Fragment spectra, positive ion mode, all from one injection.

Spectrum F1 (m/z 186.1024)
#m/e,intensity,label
186.1013,1.00,C11H12N3+ precursor
184.0859,0.18,
172.0866,0.08,C10H10N3+
171.0791,0.59,
170.0714,0.39,C10H8N3+
159.0920,0.09,C10H11N2+
157.0744,0.07,C10H9N2+
144.0663,0.13,
130.0642,0.13,C9H8N+
103.0523,0.08,
Interpretation: C11H12N3+; most likely C11H11N3 as [M+H]+. No structure assigned. Confidence 0.89. It comes off at 224 s.
Ranked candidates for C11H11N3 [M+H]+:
0.38 N-methyl-5-phenylpyrimidin-2-amine, CNc1ncc(-c2ccccc2)cn1
0.62 something else

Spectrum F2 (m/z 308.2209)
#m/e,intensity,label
308.2201,0.05,C18H30NO3+ precursor
306.2043,0.04,
292.2081,0.03,
291.2130,0.22,
290.2100,1.00,C18H28NO2+
273.2046,0.08,
272.2012,0.36,C18H26NO+
244.2045,0.03,
176.1440,0.04,C12H18N+
120.0786,0.06,
Interpretation: The ion is C18H30NO3+. Confidence 1.00. It comes off at 227 s.

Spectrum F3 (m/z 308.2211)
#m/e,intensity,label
308.2188,0.05,C18H30NO3+ precursor
291.2149,0.22,
290.2104,1.00,C18H28NO2+
273.2052,0.09,
272.1996,0.35,C18H26NO+
244.2069,0.09,C17H26N+
190.1223,0.11,C12H16NO+
163.1337,0.10,C8H19O3+
162.1268,0.04,C11H16N+
120.0826,0.06,
Interpretation: The ion is C18H30NO3+. Confidence 1.00. It comes off at 229 s.

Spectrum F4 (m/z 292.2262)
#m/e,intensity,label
292.2260,1.00,C18H30NO2+ precursor
290.2072,0.03,
275.2190,0.13,
274.2158,0.63,C18H28NO+
246.2229,0.12,C17H28N+
176.1440,0.03,C12H18N+
163.1353,0.07,
137.0451,0.05,
120.0808,0.05,C8H10N+
Interpretation: C18H30NO2+; most likely C18H29NO2 as [M+H]+. No structure assigned. Confidence 0.99. It comes off at 240 s.

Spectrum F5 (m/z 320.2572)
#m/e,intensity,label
320.2572,1.00,C20H34NO2+ precursor
302.2449,0.05,C20H32NO+
293.2332,0.07,
292.2250,0.32,C18H30NO2+
275.2193,0.10,
274.2160,0.50,C18H28NO+
246.2207,0.09,C17H28N+
145.1001,0.02,C11H13+
120.0798,0.03,C8H10N+
119.0852,0.02,C9H11+
Interpretation: C20H34NO2+; most likely C20H33NO2 as [M+H]+. No structure assigned. Confidence 0.92. It comes off at 287 s.

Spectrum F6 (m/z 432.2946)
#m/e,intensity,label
432.2921,0.15,C23H38N5O3+ precursor
137.0449,0.10,C5H5N4O+
136.0612,1.00,C5H6N5+
Interpretation: C23H38N5O3+; most likely C23H37N5O3 as [M+H]+. No structure assigned. Confidence 0.92. It comes off at 298 s.
Ranked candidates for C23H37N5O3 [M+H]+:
0.15 O=C(O)CCCCCCCCCCCCCCCCC(=O)Nc1ncnc2nc[nH]c12 (in silico)
0.85 something else

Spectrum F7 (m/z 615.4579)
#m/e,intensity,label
615.4551,0.85,C36H64NaO6+ precursor
613.4397,0.21,
337.2321,0.18,C18H34NaO4+
336.2203,0.19,
335.2180,1.00,
333.2043,0.12,
321.2375,0.14,C18H34NaO3+
319.2247,0.19,
317.2094,0.30,
195.1010,0.20,C11H15O3+
Interpretation: C36H64NaO6+; most likely C36H64O6 as [M+Na]+. No structure assigned. Confidence 0.93. It comes off at 492 s.

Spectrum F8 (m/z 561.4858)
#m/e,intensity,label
561.4886,0.20,C34H66NaO4+ precursor
559.4329,0.10,
559.3855,0.10,
254.1421,0.17,
253.1396,1.00,C12H22NaO4+
239.1238,0.06,C11H20NaO4+
147.1171,0.06,C11H15+
135.1170,0.05,C10H15+
123.1141,0.06,
107.0804,0.08,
Interpretation: The ion is C34H66NaO4+. This ion alone may not settle the call. Confidence 0.97. It comes off at 531 s.

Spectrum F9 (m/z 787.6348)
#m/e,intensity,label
446.3349,0.04,
424.3240,0.06,
423.3200,0.22,C27H44NaO2+
407.3174,0.03,
406.3132,0.30,
405.3090,1.00,C27H42NaO+
Interpretation: The ion is C54H84NaO2+. Confidence 1.00. It comes off at 545 s.

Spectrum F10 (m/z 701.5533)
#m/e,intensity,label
701.5604,1.00,C39H78N2O6P+ precursor
699.5627,0.24,
633.5532,0.23,
632.5563,0.61,
632.4906,0.20,
631.5253,0.20,
420.3168,0.26,
419.3088,0.75,
319.2229,0.30,
184.0726,0.59,C5H15NO4P+
Interpretation: [M+H]+ of SM 34:2;O2, C39H77N2O6P (rule-based lipid annotation). It comes off at 612 s.

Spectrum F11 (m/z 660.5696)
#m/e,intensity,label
660.5673,1.00,C45H74NO2+ precursor
658.5519,0.36,
657.5334,0.32,
377.2651,0.48,
369.3483,0.45,C27H45+
293.1379,0.26,
292.2274,0.30,C18H30NO2+
161.1300,0.19,
147.1169,0.29,C11H15+
95.0865,0.18,C7H11+
Interpretation: Formula only (level 4): ion C45H74NO2+; adduct uncertain. It comes off at 619 s.

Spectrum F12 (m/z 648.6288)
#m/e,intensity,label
283.2726,0.05,
282.2769,0.16,C18H36NO+
265.2707,0.18,
264.2678,1.00,C18H34N+
252.2668,0.14,C17H34N+
Interpretation: Lipid: Cer 18:1;O2/24:1 (C42H81NO3, [M+H]+). It comes off at 687 s.

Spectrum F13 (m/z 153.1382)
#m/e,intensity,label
153.1381,1.00,C9H17N2+ precursor
125.1015,0.03,
96.0798,0.11,C6H10N+
96.0495,0.03,
Interpretation: The ion is C9H17N2+. Confidence 1.00. It comes off at 703 s.

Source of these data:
Source given for the study: animalia
MS platform: maXis
Preparation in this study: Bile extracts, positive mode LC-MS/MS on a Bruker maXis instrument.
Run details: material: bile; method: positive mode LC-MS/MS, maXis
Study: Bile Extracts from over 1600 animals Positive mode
